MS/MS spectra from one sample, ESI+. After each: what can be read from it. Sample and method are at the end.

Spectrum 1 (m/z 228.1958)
#1 <95.086, 1.000> <C7H11+>
#2 <81.070, 0.620> <C6H9+>
#3 <67.055, 0.540> <C5H7+>
#4 <109.101, 0.513> <C8H13+>
#5 <175.148, 0.409> <C13H19+ loss of 2 H2O + NH3>
#6 <55.055, 0.348> <C4H7+>
#7 <83.086, 0.333> <C6H11+>
#8 <69.071, 0.307> <C5H9+>
#9 <193.159, 0.300> <C13H21O+ loss of H2O + NH3>
#10 <57.071, 0.268> <C4H9+>
#11 <93.070, 0.257> <C7H9+>
#12 <97.102, 0.229> <C7H13+>
#13 <118.968, 0.214>
#14 <116.952, 0.186>
#15 <228.198, 0.151> <C13H26NO2+ (precursor)>
#16 <97.065, 0.148> <C6H9O+>
#17 <107.086, 0.144> <C8H11+>
#18 <133.101, 0.142> <C10H13+ loss of C3H13NO2>
-> Composition C13H26NO2+; not identified further. Retention time: 3.1 min.

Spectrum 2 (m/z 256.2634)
#1 <256.263, 1.000> <C16H34NO+ (precursor)>
#2 <57.071, 0.195> <C4H9+>
#3 <88.076, 0.166> <C4H10NO+>
#4 <95.086, 0.088> <C7H11+>
#5 <71.086, 0.081> <C5H11+>
#6 <69.071, 0.080> <C5H9+>
#7 <102.092, 0.073> <C5H12NO+>
#8 <81.070, 0.072> <C6H9+>
#9 <83.086, 0.070> <C6H11+>
#10 <195.138, 0.064>
#11 <67.055, 0.061>
#12 <109.101, 0.053> <C8H13+>
#13 <55.055, 0.053> <C4H7+>
#14 <74.061, 0.051> <C3H8NO+>
#15 <239.157, 0.050>
#16 <93.070, 0.044> <C7H9+>
#17 <85.102, 0.041> <C6H13+>
#18 <121.028, 0.035>
-> Level 3: C16H33NO | [M+H]+ | Palmitamide or isomer | CCCCCCCCCCCCCCCC(N)=O Shorthand FA 16:0 amide. Branching and double-bond position are not determined by this spectrum. Retention time: 3.1 min.

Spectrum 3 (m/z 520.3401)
#1 <184.073, 1.000> <C5H15NO4P+>
#2 <104.107, 0.678> <C5H14NO+>
#3 <86.097, 0.449> <C5H12N+>
#4 <125.000, 0.259> <C2H6O4P+>
#5 <520.339, 0.136> <C26H51NO7P+ (precursor)>
#6 <60.082, 0.134> <C3H10N+>
#7 <71.074, 0.050>
#8 <185.077, 0.036>
#9 <98.984, 0.034>
#10 <67.055, 0.030>
-> lysophosphatidylcholine; LPC 18:2; C26H50NO7P; [M+H]+. Retention time: 3.1 min.

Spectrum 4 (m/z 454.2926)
#1 <313.273, 1.000> <C19H37O3+>
#2 <184.073, 0.512> <C5H15NO4P+>
#3 <57.071, 0.382> <C4H9+>
#4 <86.097, 0.300> <C5H12N+>
#5 <71.086, 0.279> <C5H11+>
#6 <62.061, 0.262> <C2H8NO+>
#7 <95.086, 0.208> <C7H11+>
#8 <81.070, 0.185> <C6H9+>
#9 <314.276, 0.178>
#10 <89.060, 0.175> <C4H9O2+>
#11 <67.055, 0.170> <C5H7+>
#12 <85.102, 0.154> <C6H13+>
#13 <239.148, 0.138>
#14 <69.071, 0.131> <C5H9+>
#15 <125.000, 0.130> <C2H6O4P+>
#16 <282.278, 0.107>
#17 <104.107, 0.102> <C5H14NO+>
#18 <83.086, 0.098> <C6H11+>
-> Composition C21H45NO7P+; not identified further. Retention time: 3.2 min.

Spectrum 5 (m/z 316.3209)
#1 <316.321, 1.000> <C19H42NO2+ (precursor)>
#2 <106.087, 0.229>
#3 <88.076, 0.212>
#4 <70.066, 0.135>
#5 <57.071, 0.123> <C4H9+>
#6 <71.086, 0.069> <C5H11+>
#7 <298.310, 0.032>
#8 <85.102, 0.031> <C6H13+>
#9 <102.092, 0.023>
#10 <179.034, 0.022>
#11 <151.039, 0.018>
#12 <81.070, 0.013> <C6H9+>
#13 <60.045, 0.012>
#14 <91.055, 0.011>
#15 <89.079, 0.010>
#16 <67.055, 0.009> <C5H7+>
#17 <107.090, 0.008>
#18 <69.070, 0.008>
-> Composition C19H42NO2+; not identified further. Retention time: 3.1 min.

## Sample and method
Organism: Mus musculus
MS platform: Q Exactive
Preparation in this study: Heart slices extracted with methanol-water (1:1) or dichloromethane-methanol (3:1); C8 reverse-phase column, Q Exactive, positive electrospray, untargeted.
Latitude and longitude as deposited: 35.19 N, 97.44 W
Extract: methanol-water (1:1)
Method: C8 column, positive mode, Q Exactive
Material: heart slices
Title: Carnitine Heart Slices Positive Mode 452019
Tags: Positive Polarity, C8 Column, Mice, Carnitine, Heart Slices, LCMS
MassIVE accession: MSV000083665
